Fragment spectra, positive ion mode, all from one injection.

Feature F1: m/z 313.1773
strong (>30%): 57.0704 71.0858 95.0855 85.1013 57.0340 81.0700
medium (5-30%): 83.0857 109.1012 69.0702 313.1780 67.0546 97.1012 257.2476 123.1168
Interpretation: Composition C18H26NaO3+; not identified further. This ion alone may not settle the call. Observed at 368 s.
Fragment ions: 57.0340: C3H5O+ | 57.0704: C4H9+ | 67.0546: C5H7+ | 69.0702: C5H9+ | 71.0858: C5H11+ | 81.0700: C6H9+ | 83.0857: C6H11+ | 85.1013: C6H13+ | 95.0855: C7H11+ | 97.1012: C7H13+ | 109.1012: C8H13+ | 123.1168: C9H15+ | 313.1780: C18H26NaO3+ precursor

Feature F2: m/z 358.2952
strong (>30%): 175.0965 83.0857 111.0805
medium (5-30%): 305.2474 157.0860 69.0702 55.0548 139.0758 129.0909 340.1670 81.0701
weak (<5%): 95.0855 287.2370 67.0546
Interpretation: Composition C20H40NO4+; not identified further. Observed at 371 s.
Fragment ions: 55.0548: C4H7+ | 67.0546: C5H7+ | 69.0702: C5H9+ | 81.0701: C6H9+ | 83.0857: C6H11+ | 95.0855: C7H11+ | 111.0805: C7H11O+ | 129.0909: C7H13O2+ | 139.0758: C8H11O2+ | 157.0860: C8H13O3+ | 175.0965: C8H15O4+ | 287.2370: C20H31O+ | 305.2474: C20H33O2+

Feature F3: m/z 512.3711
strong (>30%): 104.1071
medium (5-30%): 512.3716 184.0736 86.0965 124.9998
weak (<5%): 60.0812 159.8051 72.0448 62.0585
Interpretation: Composition C25H55NO7P+; not identified further. Likely class: Glycerophospholipids. Observed at 374 s.
Fragment ions: 86.0965: C5H12N+ | 104.1071: C5H14NO+ | 124.9998: C2H6O4P+ | 184.0736: C5H15NO4P+ | 512.3716: C25H55NO7P+ precursor

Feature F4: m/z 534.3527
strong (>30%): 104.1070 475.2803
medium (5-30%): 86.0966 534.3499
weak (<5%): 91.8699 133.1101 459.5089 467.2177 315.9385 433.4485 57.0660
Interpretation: C25H54NNaO7P+; most likely C25H54NO7P as [M+Na]+. No structure assigned. Likely class: Glycerophospholipids. Observed at 374 s.
Candidates for C25H54NO7P [M+Na]+, with the chance of each: 1-O-(2-methoxyhexadecyl)-glycerol-3-phosphocholine, CCCCCCCCCCCCCCC(COCC(O)COP(=O)([O-])OCC[N+](C)(C)C)OC 0.30 | CCCCCCCCCCCCCCCC(C)(O)OCC(O)COP(=O)([O-])OCC[N+](C)(C)C 0.06 | CCCCCCCCCCCCCCC(O)COCC(COP(=O)([O-])OCC[N+](C)(C)C)OC 0.06 | not listed 0.58
Fragment ions: 86.0966: C5H12N+ | 104.1070: C5H14NO+ | 475.2803: C22H45NaO7P+ | 534.3499: C25H54NNaO7P+ precursor

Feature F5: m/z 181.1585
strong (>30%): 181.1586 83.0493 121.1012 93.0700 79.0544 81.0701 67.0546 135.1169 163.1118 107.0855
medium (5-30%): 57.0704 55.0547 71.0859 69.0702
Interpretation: Composition C12H21O+; not identified further. Observed at 380 s.
Fragment ions: 55.0547: C4H7+ | 57.0704: C4H9+ | 67.0546: C5H7+ | 69.0702: C5H9+ | 71.0859: C5H11+ | 79.0544: C6H7+ | 81.0701: C6H9+ | 83.0493: C5H7O+ | 93.0700: C7H9+ | 107.0855: C8H11+ | 121.1012: C9H13+ | 135.1169: C10H15+ | 181.1586: C12H21O+ precursor

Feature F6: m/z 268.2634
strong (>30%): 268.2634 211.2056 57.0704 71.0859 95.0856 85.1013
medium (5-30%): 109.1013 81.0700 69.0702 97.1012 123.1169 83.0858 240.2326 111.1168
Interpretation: Composition C17H34NO+; not identified further. Observed at 380 s.
Fragment ions: 57.0704: C4H9+ | 69.0702: C5H9+ | 71.0859: C5H11+ | 81.0700: C6H9+ | 83.0858: C6H11+ | 85.1013: C6H13+ | 95.0856: C7H11+ | 97.1012: C7H13+ | 109.1013: C8H13+ | 111.1168: C8H15+ | 123.1169: C9H15+ | 211.2056: C14H27O+ | 240.2326: C15H30NO+ | 268.2634: C17H34NO+ precursor

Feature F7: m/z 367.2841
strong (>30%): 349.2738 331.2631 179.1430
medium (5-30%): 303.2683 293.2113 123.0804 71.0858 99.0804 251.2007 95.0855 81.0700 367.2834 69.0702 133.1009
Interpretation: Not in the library, but it fragments like FA 18:2;O offset by +70.0419 = +C4H6O. (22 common, 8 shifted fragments) Ion C22H39O4+, neutral C22H38O4. The link is tentative. Observed at 382 s.
Fragment ions: 81.0700: C6H9+ | 95.0855: C7H11+ | 99.0804: C6H11O+ | 133.1009: C10H13+ | 179.1430: C12H19O+ | 251.2007: C16H27O2+ | 293.2113: C18H29O3+ | 303.2683: C21H35O+ | 331.2631: C22H35O2+ | 349.2738: C22H37O3+ | 367.2834: C22H39O4+ precursor

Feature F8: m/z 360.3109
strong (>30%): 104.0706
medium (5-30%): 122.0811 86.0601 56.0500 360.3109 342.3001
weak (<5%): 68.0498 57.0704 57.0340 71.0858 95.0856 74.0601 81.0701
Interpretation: C20H42NO4+; most likely C20H41NO4 as [M+H]+. No structure assigned. Observed at 384 s.
Candidates for C20H41NO4 [M+H]+, with the chance of each: [2-amino-3-hydroxy-2-(hydroxymethyl)propyl] hexadecanoate, CCCCCCCCCCCCCCCC(=O)OCC(N)(CO)CO 0.45 | [bis(2-hydroxyethyl)amino] hexadecanoate, CCCCCCCCCCCCCCCC(=O)ON(CCO)CCO 0.07 | not listed 0.48
Fragment ions: 56.0500: C3H6N+ | 86.0601: C4H8NO+ | 104.0706: C4H10NO2+ | 122.0811: C4H12NO3+ | 342.3001: C20H40NO3+ | 360.3109: C20H42NO4+ precursor

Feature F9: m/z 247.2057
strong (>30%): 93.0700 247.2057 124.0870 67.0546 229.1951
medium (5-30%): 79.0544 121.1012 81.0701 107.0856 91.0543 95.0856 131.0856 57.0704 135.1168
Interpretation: Composition C17H27O+; not identified further. Observed at 388 s.
Fragment ions: 57.0704: C4H9+ | 67.0546: C5H7+ | 79.0544: C6H7+ | 81.0701: C6H9+ | 91.0543: C7H7+ | 93.0700: C7H9+ | 95.0856: C7H11+ | 107.0856: C8H11+ | 121.1012: C9H13+ | 131.0856: C10H11+ | 135.1168: C10H15+ | 229.1951: C17H25+ | 247.2057: C17H27O+ precursor

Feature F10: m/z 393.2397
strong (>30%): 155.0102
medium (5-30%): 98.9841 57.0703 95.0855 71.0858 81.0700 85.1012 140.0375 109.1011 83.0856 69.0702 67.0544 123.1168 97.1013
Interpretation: Composition C19H38O6P+; not identified further. Observed at 397 s.
Candidates for C19H37O6P [M+H]+, with the chance of each: CPA(16:0/0:0), CCCCCCCCCCCCCCCC(=O)OCC1COP(=O)(O)O1 0.30 | not listed 0.70
Fragment ions: 57.0703: C4H9+ | 67.0544: C5H7+ | 69.0702: C5H9+ | 71.0858: C5H11+ | 81.0700: C6H9+ | 83.0856: C6H11+ | 85.1012: C6H13+ | 95.0855: C7H11+ | 97.1013: C7H13+ | 98.9841: H4O4P+ | 109.1011: C8H13+ | 123.1168: C9H15+ | 155.0102: C3H8O5P+

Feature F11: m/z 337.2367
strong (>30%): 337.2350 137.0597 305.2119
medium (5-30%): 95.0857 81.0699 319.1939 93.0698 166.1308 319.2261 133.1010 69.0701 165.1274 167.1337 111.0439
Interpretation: Unknown. Observed at 402 s.

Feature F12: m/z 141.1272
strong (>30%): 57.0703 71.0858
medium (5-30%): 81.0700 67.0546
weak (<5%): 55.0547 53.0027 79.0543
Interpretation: Composition C9H17O+; not identified further. Observed at 403 s.
Fragment ions: 57.0703: C4H9+ | 67.0546: C5H7+ | 71.0858: C5H11+ | 81.0700: C6H9+

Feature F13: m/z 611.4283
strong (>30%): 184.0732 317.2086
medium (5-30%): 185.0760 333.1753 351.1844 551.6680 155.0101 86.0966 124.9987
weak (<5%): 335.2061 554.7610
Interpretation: No confident match or formula. Observed at 404 s.

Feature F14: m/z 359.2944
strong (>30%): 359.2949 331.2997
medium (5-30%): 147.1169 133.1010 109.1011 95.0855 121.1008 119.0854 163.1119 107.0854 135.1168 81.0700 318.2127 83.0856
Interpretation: Composition C24H39O2+; not identified further. Observed at 405 s.
Fragment ions: 81.0700: C6H9+ | 83.0856: C6H11+ | 95.0855: C7H11+ | 107.0854: C8H11+ | 109.1011: C8H13+ | 119.0854: C9H11+ | 121.1008: C9H13+ | 133.1010: C10H13+ | 135.1168: C10H15+ | 147.1169: C11H15+ | 163.1119: C11H15O+ | 331.2997: C23H39O+ | 359.2949: C24H39O2+ precursor

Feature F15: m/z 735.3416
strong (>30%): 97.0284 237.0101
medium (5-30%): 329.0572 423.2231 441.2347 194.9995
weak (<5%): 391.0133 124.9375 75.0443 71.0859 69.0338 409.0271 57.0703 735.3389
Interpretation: Not annotated. Observed at 414 s.

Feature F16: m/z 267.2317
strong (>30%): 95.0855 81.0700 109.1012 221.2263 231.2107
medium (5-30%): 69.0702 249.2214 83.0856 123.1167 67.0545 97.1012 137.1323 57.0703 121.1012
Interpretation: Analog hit: bempedoic acid | CC(C)(CCCCCC(O)CCCCCC(C)(C)C(=O)O)C(=O)O | [M+H-2H2O]+ | delta -42.0106 | -C2H2O. 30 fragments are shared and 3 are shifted. Ion formula C17H31O2+. The link is tentative. Observed at 415 s.
Fragment ions: 57.0703: C4H9+ | 67.0545: C5H7+ | 69.0702: C5H9+ | 81.0700: C6H9+ | 83.0856: C6H11+ | 95.0855: C7H11+ | 97.1012: C7H13+ | 109.1012: C8H13+ | 121.1012: C9H13+ | 123.1167: C9H15+ | 137.1323: C10H17+ | 221.2263: C16H29+ | 231.2107: C17H27+ | 249.2214: C17H29O+

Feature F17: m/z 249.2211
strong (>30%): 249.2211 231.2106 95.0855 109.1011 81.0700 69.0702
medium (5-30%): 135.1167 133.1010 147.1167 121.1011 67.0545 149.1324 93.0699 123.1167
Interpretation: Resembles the [M+H-H2O]+ spectrum of FA 18:2 (m/z 263.2369); the precursor differs by -CH2. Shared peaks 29, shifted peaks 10. That gives C17H29O+. Co-elutes with F16, which gives this ion as a fragment: possibly formed in the source. Observed at 415 s.
Fragment ions: 67.0545: C5H7+ | 69.0702: C5H9+ | 81.0700: C6H9+ | 93.0699: C7H9+ | 95.0855: C7H11+ | 109.1011: C8H13+ | 121.1011: C9H13+ | 123.1167: C9H15+ | 133.1010: C10H13+ | 135.1167: C10H15+ | 147.1167: C11H15+ | 149.1324: C11H17+ | 231.2106: C17H27+ | 249.2211: C17H29O+ precursor

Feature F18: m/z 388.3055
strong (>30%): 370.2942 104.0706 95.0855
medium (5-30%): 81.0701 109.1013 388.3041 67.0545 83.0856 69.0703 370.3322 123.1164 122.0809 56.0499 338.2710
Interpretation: Composition C21H42NO5+; not identified further. Observed at 416 s.
Fragment ions: 56.0499: C3H6N+ | 67.0545: C5H7+ | 69.0703: C5H9+ | 81.0701: C6H9+ | 83.0856: C6H11+ | 95.0855: C7H11+ | 104.0706: C4H10NO2+ | 109.1013: C8H13+ | 122.0809: C4H12NO3+ | 123.1164: C9H15+ | 370.2942: C21H40NO4+ | 388.3041: C21H42NO5+ precursor

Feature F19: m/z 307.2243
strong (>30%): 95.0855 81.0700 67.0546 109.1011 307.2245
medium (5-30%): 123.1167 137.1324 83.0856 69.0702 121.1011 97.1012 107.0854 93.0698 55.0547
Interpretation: Composition C17H32NaO3+; not identified further. This ion alone may not settle the call. Observed at 416 s.
Fragment ions: 55.0547: C4H7+ | 67.0546: C5H7+ | 69.0702: C5H9+ | 81.0700: C6H9+ | 83.0856: C6H11+ | 93.0698: C7H9+ | 95.0855: C7H11+ | 97.1012: C7H13+ | 107.0854: C8H11+ | 109.1011: C8H13+ | 121.1011: C9H13+ | 123.1167: C9H15+ | 137.1324: C10H17+ | 307.2245: C17H32NaO3+ precursor

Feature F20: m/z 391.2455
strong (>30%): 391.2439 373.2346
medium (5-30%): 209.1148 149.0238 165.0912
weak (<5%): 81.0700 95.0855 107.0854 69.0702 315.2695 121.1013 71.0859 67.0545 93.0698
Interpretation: C21H36NaO5+; most likely C21H36O5 as [M+Na]+. No structure assigned. Observed at 417 s.
Candidates for C21H36O5 [M+Na]+, with the chance of each: CCCCC(O)CC=CC1C(O)CC(=O)C1CCCCCCC(=O)OC 0.10 | Carboprost, CCCCCC(C)(O)C=CC1C(O)CC(O)C1CC=CCCCC(=O)O 0.09 | CCCC(C)(O)CC=CC1C(O)CC(=O)C1CCCCCCC(=O)OC 0.04 | CCCCC(C)(O)CC=CC1C(O)CC(=O)C1CCCCCC(=O)OC 0.03 | CCCCCC(O)C=CC1C(O)CC(=O)C1CCCCCCC(=O)OC 0.03 | not listed 0.71
Fragment ions: 81.0700: C6H9+ | 95.0855: C7H11+ | 149.0238: C8H5O3+ | 165.0912: C10H13O2+ | 209.1148: C10H18NaO3+ | 373.2346: C21H34NaO4+ | 391.2439: C21H36NaO5+ precursor

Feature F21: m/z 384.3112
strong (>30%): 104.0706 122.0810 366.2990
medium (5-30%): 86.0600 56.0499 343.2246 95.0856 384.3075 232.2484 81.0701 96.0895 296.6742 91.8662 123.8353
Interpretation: Composition C22H42NO4+; not identified further. Observed at 418 s.
Fragment ions: 56.0499: C3H6N+ | 81.0701: C6H9+ | 86.0600: C4H8NO+ | 95.0856: C7H11+ | 104.0706: C4H10NO2+ | 122.0810: C4H12NO3+ | 384.3075: C22H42NO4+ precursor

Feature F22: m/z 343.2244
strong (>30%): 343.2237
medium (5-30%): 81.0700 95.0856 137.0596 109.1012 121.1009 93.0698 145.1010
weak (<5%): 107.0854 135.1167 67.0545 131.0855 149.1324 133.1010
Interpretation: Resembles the [M+Na]+ spectrum of FA 20:3 (m/z 329.2451); the precursor differs by +O -H2. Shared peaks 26, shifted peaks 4. So [M+Na]+ of C20H32O3. The link is tentative. Observed at 419 s.
Fragment ions: 67.0545: C5H7+ | 81.0700: C6H9+ | 93.0698: C7H9+ | 95.0856: C7H11+ | 107.0854: C8H11+ | 109.1012: C8H13+ | 121.1009: C9H13+ | 131.0855: C10H11+ | 133.1010: C10H13+ | 135.1167: C10H15+ | 145.1010: C11H13+ | 149.1324: C11H17+ | 343.2237: C20H32NaO3+ precursor

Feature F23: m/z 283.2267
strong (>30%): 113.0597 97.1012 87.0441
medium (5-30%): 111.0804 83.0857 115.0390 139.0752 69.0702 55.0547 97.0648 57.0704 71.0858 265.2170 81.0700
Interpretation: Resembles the [M+H-H2O]+ spectrum of FA 16:1 (m/z 237.2213); the precursor differs by +CH2O2. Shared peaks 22, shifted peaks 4. That gives C17H31O3+. Treat the relationship as a lead only. Observed at 422 s.
Fragment ions: 55.0547: C4H7+ | 57.0704: C4H9+ | 69.0702: C5H9+ | 71.0858: C5H11+ | 81.0700: C6H9+ | 83.0857: C6H11+ | 97.0648: C6H9O+ | 97.1012: C7H13+ | 111.0804: C7H11O+ | 113.0597: C6H9O2+ | 139.0752: C8H11O2+ | 265.2170: C17H29O2+

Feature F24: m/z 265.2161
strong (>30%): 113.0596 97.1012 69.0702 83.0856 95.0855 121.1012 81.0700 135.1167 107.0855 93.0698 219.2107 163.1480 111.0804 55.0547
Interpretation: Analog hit: FA 16:1 | [M+H-H2O]+ | delta +27.9949 | +CO. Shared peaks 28, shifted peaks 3. That gives C17H29O2+. The link is tentative. Observed at 422 s.
Fragment ions: 55.0547: C4H7+ | 69.0702: C5H9+ | 81.0700: C6H9+ | 83.0856: C6H11+ | 93.0698: C7H9+ | 95.0855: C7H11+ | 97.1012: C7H13+ | 107.0855: C8H11+ | 111.0804: C7H11O+ | 113.0596: C6H9O2+ | 121.1012: C9H13+ | 135.1167: C10H15+ | 163.1480: C12H19+ | 219.2107: C16H27+

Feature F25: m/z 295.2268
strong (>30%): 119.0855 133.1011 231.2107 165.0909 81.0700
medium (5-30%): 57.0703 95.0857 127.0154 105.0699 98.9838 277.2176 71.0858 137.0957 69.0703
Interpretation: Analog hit: 8-hydroxy-8-(3-octyloxiran-2-yl)octanoic acid | CCCCCCCCC1OC1C(O)CCCCCCC(=O)O | [M+H-H2O]+ | delta -2.0157 | -H2. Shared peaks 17, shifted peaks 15. That gives C18H31O3+. The scaffold is a hypothesis. Observed at 423 s.
Fragment ions: 57.0703: C4H9+ | 69.0703: C5H9+ | 71.0858: C5H11+ | 81.0700: C6H9+ | 95.0857: C7H11+ | 105.0699: C8H9+ | 119.0855: C9H11+ | 133.1011: C10H13+ | 231.2107: C17H27+

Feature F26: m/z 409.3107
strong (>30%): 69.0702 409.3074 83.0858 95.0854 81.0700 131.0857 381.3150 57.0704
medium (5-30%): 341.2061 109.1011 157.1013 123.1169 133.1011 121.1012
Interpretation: No annotation. Observed at 425 s.

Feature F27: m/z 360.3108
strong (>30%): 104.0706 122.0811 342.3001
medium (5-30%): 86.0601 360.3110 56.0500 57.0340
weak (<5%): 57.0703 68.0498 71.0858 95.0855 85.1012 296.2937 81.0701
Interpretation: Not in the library, but it fragments like Thr-C16:0 (CCCCCCCCCCCCCCCC(=O)NC(C(=O)O)C(C)O) offset by +2.0157 = +H2. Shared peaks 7, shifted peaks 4. So [M+H]+ of C20H41NO4. The link is tentative. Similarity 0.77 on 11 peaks. Observed at 425 s.
Fragment ions: 56.0500: C3H6N+ | 57.0703: C4H9+ | 71.0858: C5H11+ | 81.0701: C6H9+ | 85.1012: C6H13+ | 86.0601: C4H8NO+ | 95.0855: C7H11+ | 104.0706: C4H10NO2+ | 122.0811: C4H12NO3+ | 342.3001: C20H40NO3+ | 360.3110: C20H42NO4+ precursor

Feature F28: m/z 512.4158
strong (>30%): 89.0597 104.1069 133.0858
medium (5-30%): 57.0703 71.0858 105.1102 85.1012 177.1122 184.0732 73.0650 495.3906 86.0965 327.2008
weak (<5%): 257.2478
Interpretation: Composition C26H58NO8+; not identified further. This ion alone may not settle the call. Observed at 428 s.
Fragment ions: 57.0703: C4H9+ | 71.0858: C5H11+ | 73.0650: C4H9O+ | 85.1012: C6H13+ | 89.0597: C4H9O2+ | 133.0858: C6H13O3+ | 177.1122: C8H17O4+ | 257.2478: C16H33O2+ | 327.2008: C14H31O8+

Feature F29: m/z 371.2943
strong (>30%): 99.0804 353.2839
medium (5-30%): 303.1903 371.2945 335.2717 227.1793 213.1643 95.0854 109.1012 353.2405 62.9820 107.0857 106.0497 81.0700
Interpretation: Composition C25H39O2+; not identified further. Likely class: Steroids and steroid derivatives. Observed at 429 s.
Fragment ions: 81.0700: C6H9+ | 95.0854: C7H11+ | 99.0804: C6H11O+ | 107.0857: C8H11+ | 109.1012: C8H13+ | 213.1643: C16H21+ | 227.1793: C17H23+ | 353.2839: C25H37O+ | 371.2945: C25H39O2+ precursor

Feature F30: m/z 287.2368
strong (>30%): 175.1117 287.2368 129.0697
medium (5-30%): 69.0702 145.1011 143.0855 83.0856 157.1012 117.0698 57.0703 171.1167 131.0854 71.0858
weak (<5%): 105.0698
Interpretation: Composition C20H31O+; not identified further. Observed at 436 s.
Fragment ions: 57.0703: C4H9+ | 69.0702: C5H9+ | 71.0858: C5H11+ | 83.0856: C6H11+ | 105.0698: C8H9+ | 117.0698: C9H9+ | 129.0697: C10H9+ | 131.0854: C10H11+ | 143.0855: C11H11+ | 145.1011: C11H13+ | 157.1012: C12H13+ | 171.1167: C13H15+ | 175.1117: C12H15O+ | 287.2368: C20H31O+ precursor

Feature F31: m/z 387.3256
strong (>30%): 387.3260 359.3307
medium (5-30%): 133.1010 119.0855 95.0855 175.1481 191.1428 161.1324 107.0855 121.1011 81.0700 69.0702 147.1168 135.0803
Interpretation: Ion formula probably C26H43O2+. Observed at 438 s.
Fragment ions: 69.0702: C5H9+ | 81.0700: C6H9+ | 95.0855: C7H11+ | 107.0855: C8H11+ | 119.0855: C9H11+ | 121.1011: C9H13+ | 133.1010: C10H13+ | 135.0803: C9H11O+ | 147.1168: C11H15+ | 161.1324: C12H17+ | 175.1481: C13H19+ | 191.1428: C13H19O+ | 359.3307: C25H43O+ | 387.3260: C26H43O2+ precursor

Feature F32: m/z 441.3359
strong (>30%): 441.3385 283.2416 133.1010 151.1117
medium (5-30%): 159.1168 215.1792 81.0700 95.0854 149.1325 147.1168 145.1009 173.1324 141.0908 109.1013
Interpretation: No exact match. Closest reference: 24-oxocholesterol (LMST01010133), CC(C)C(=O)CCC(C)C1CCC2C3CC=C4CC(O)CCC4(C)C3CCC12C ([M+H-H2O]+ 383.3308), shifted by +58.0055 (+C2H2O2). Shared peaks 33, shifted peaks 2. Ion formula C29H45O3+. The scaffold is a hypothesis. Observed at 440 s.
Fragment ions: 81.0700: C6H9+ | 95.0854: C7H11+ | 109.1013: C8H13+ | 133.1010: C10H13+ | 141.0908: C8H13O2+ | 145.1009: C11H13+ | 147.1168: C11H15+ | 149.1325: C11H17+ | 151.1117: C10H15O+ | 159.1168: C12H15+ | 173.1324: C13H17+ | 215.1792: C16H23+ | 441.3385: C29H45O3+ precursor

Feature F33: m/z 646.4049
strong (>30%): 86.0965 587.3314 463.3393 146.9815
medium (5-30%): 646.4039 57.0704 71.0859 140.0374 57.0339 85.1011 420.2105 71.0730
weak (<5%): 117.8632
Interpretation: Lipid PC 23:0;O (C31H62NO9P, [M+Na]+); chains and positions are not fixed. Observed at 442 s.
Fragment ions: 57.0339: C3H5O+ | 57.0704: C4H9+ | 71.0859: C5H11+ | 85.1011: C6H13+ | 86.0965: C5H12N+ | 146.9815: C2H5NaO4P+ | 463.3393: C26H48NaO5+ | 587.3314: C28H53NaO9P+ | 646.4039: C31H62NNaO9P+ precursor

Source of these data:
Source given for the study: environmental samples
Mass spectrometer: Q Exactive
Method: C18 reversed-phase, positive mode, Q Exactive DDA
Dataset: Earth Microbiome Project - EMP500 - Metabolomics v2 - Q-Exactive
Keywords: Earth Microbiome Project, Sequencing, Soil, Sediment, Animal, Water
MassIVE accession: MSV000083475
